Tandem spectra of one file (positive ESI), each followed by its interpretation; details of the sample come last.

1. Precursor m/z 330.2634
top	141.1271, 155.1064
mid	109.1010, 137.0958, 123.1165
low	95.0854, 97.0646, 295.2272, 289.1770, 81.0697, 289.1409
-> Ion C18H36NO4+, likely [M+NH4]+ of C18H32O4; structure open. Confidence 0.99. Observed at 10.0 min.

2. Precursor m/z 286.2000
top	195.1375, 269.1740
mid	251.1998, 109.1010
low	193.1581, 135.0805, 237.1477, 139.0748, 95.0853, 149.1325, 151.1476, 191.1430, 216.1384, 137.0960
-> Fragment formulas: 269.1740 C15H25O4+, 195.1375 C12H19O2+, 193.1581 C13H21O+, 109.1010 C8H13+. Ion C15H28NO4+, likely [M+NH4]+ of C15H24O4; structure open. Confidence 0.97. Observed at 9.8 min.

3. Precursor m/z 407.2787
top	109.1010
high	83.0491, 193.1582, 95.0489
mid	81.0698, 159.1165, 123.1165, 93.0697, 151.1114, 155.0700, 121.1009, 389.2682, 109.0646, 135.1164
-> Ion formula C24H39O5+; adduct and structure open. Confidence 1.00. Observed at 10.2 min.

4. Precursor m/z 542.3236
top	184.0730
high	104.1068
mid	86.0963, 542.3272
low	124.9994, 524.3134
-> Peaks explained: 184.0730 C5H15NO4P+, 104.1068 C5H14NO+, 86.0963 C5H12N+. [M+H]+ of LPC 20:5, C28H48NO7P (rule-based lipid annotation). Double-bond position and branching are not determined. Observed at 9.8 min.

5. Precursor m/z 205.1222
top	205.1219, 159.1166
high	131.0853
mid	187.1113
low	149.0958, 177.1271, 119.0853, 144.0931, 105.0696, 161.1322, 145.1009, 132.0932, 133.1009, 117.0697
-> Ion formula C13H17O2+; adduct and structure open. Confidence 1.00. Observed at 9.5 min.

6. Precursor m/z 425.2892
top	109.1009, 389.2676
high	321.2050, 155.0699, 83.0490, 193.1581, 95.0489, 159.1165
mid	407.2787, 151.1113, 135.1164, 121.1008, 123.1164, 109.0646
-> Ion formula C24H41O6+; adduct and structure open. Confidence 1.00. Observed at 10.2 min.

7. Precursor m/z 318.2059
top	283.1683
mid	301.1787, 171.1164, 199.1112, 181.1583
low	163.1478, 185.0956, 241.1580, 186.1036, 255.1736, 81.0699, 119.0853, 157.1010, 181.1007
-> Ion formula C19H28NO3+; adduct and structure open. Confidence 1.00. Observed at 9.7 min.

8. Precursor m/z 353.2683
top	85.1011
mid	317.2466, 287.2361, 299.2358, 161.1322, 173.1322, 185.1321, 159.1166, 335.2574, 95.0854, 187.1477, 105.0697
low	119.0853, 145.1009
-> Assigned ions: 317.2466 C21H33O2+, 299.2358 C21H31O+, 287.2361 C20H31O+, 173.1322 C13H17+, 161.1322 C12H17+, 85.1011 C6H13+. Ion C21H37O4+, likely [M+H]+ of C21H36O4; structure open. Confidence 0.88. Observed at 9.7 min.

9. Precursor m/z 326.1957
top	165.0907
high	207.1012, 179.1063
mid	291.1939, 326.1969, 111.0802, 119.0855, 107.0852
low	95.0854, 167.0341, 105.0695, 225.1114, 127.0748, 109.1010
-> Assigned ions: 207.1012 C12H15O3+, 179.1063 C11H15O2+, 165.0907 C10H13O2+, 111.0802 C7H11O+. Ion formula C17H28NO5+; adduct and structure open. Confidence 0.92. Observed at 9.8 min.

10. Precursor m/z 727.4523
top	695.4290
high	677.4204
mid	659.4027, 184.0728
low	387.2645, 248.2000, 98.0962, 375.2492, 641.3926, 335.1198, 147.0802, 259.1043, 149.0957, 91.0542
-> No annotation. Observed at 9.9 min.

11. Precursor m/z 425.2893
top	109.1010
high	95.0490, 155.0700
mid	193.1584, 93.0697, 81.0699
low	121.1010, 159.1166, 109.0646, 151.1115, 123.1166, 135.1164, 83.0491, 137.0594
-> Ion formula C24H41O6+; adduct and structure open. Confidence 1.00. Observed at 9.6 min.

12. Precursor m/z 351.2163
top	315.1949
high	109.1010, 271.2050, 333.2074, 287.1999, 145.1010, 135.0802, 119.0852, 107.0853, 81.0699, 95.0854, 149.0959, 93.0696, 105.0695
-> Unassigned. Observed at 9.5 min.

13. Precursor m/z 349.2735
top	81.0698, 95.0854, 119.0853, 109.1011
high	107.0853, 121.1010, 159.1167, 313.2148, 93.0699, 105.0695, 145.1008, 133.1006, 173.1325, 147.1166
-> Fragment formulas: 119.0853 C9H11+, 109.1011 C8H13+, 95.0854 C7H11+, 81.0698 C6H9+. Ion formula C22H37O3+; adduct and structure open. Confidence 1.00. Observed at 10.1 min.

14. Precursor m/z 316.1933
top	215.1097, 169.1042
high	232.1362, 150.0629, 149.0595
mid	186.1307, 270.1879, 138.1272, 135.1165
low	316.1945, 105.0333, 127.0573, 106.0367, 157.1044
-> Peaks explained: 232.1362 C11H22NO2S+, 215.1097 C11H19O2S+, 169.1042 C10H17S+. Ion C16H30NO3S+, likely [M+H]+ of C16H29NO3S; structure open. Confidence 0.93. Observed at 9.9 min.

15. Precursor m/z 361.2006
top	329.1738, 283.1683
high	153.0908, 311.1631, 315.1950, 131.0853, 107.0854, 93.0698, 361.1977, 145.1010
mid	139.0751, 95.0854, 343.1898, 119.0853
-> Ion formula C21H29O5+; adduct and structure open. Confidence 1.00. Observed at 9.9 min.

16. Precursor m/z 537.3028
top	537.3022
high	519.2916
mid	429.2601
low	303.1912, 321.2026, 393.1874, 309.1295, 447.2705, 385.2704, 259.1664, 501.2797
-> Assigned ions: 519.2916 C27H44NaO8+, 429.2601 C24H38NaO5+. Ion C27H46NaO9+, likely [M+Na]+ of C27H46O9; structure open. Confidence 0.99. Observed at 9.6 min.

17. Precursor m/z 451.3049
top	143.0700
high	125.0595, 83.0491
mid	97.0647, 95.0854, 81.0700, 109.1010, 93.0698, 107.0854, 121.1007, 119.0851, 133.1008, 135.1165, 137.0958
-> Ion formula C26H43O6+; adduct and structure open. Confidence 0.97. Observed at 10.1 min.

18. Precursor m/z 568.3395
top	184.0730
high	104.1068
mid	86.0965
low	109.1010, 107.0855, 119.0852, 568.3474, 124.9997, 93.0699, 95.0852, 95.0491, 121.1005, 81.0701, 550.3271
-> Fragments: 184.0730 C5H15NO4P+, 104.1068 C5H14NO+. [M+H]+ of LPC 22:6, C30H50NO7P (rule-based lipid annotation). Double-bond position and branching are not determined. Observed at 10.0 min.

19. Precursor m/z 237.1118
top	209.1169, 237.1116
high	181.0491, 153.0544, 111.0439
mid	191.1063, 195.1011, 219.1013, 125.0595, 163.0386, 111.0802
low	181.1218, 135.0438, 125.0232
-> Peaks explained: 209.1169 C12H17O3+, 195.1011 C11H15O3+, 191.1063 C12H15O2+, 181.0491 C9H9O4+, 153.0544 C8H9O3+, 111.0439 C6H7O2+. Ion formula C13H17O4+; adduct and structure open. Confidence 0.99. Observed at 10.0 min.

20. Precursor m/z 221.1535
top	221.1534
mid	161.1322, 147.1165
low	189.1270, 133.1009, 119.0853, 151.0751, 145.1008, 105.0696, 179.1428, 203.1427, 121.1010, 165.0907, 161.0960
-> Ion formula C14H21O2+; adduct and structure open. Confidence 1.00. Observed at 9.6 min.

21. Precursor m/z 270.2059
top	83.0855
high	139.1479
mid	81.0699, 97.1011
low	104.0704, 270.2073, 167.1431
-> Ion formula C15H28NO3+; adduct and structure open. Confidence 1.00. Observed at 9.6 min.

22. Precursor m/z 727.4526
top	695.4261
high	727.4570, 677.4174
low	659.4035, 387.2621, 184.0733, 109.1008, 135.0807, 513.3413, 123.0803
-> Not annotated. Observed at 10.0 min.

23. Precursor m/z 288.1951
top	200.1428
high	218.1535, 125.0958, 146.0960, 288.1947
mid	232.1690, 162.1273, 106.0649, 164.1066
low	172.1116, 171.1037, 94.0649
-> Assigned ions: 218.1535 C14H20NO+, 200.1428 C14H18N+. Ion formula C18H26NO2+; adduct and structure open. Confidence 0.99. Observed at 9.8 min.

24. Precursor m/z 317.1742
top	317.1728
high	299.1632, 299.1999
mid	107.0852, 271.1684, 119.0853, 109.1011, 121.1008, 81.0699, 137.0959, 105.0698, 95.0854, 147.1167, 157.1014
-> Fragment formulas: 299.1632 C19H23O3+, 107.0852 C8H11+. Ion formula C19H25O4+; adduct and structure open. Confidence 1.00. Observed at 9.5 min.

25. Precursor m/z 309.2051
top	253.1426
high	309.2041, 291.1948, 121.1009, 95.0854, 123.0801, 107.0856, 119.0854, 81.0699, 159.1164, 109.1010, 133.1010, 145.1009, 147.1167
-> Ion formula probably C18H29O4+. Confidence 0.81. Observed at 9.9 min.

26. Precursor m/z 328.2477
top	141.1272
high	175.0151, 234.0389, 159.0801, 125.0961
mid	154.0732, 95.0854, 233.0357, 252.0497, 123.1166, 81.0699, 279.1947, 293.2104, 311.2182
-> Assigned ions: 159.0801 C11H11O+, 141.1272 C9H17O+, 125.0961 C8H13O+, 123.1166 C9H15+, 95.0854 C7H11+, 81.0699 C6H9+. Ion C18H34NO4+, likely [M+NH4]+ of C18H30O4; structure open. Confidence 0.97. Observed at 10.2 min.

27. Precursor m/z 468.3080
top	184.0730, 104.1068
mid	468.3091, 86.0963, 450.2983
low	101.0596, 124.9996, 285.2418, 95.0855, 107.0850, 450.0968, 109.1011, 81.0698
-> [M+H]+ of LPC 14:0, C22H46NO7P (rule-based lipid annotation). Observed at 9.7 min.

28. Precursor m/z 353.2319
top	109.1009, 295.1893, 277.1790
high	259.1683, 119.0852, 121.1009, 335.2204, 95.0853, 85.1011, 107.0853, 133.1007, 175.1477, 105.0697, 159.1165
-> Ion formula C20H33O5+; adduct and structure open. Confidence 1.00. Observed at 9.8 min.

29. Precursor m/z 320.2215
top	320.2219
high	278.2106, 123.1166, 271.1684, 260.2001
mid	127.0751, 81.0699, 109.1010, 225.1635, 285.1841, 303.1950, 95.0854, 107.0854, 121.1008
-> Ion formula C19H30NO3+; adduct and structure open. Confidence 1.00. Observed at 9.6 min.

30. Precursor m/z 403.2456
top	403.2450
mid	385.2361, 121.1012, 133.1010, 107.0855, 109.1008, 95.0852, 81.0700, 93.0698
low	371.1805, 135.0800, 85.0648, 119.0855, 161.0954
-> Ion formula C24H35O5+; adduct and structure open. Confidence 1.00. Observed at 9.6 min.

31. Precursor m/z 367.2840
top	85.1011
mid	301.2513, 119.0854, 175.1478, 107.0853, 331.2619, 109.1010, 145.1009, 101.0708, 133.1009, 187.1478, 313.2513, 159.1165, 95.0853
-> Ion formula C22H39O4+; adduct and structure open. Confidence 1.00. Observed at 10.2 min.

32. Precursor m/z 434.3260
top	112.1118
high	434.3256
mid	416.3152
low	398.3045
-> Ion formula C26H44NO4+; adduct and structure open. Confidence 1.00. Observed at 10.0 min.

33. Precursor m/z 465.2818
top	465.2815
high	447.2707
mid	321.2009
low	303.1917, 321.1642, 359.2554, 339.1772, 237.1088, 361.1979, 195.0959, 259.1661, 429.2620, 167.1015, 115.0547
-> Ion C24H42NaO7+, likely [M+Na]+ of C24H42O7; structure open. Confidence 0.99. Observed at 9.6 min.
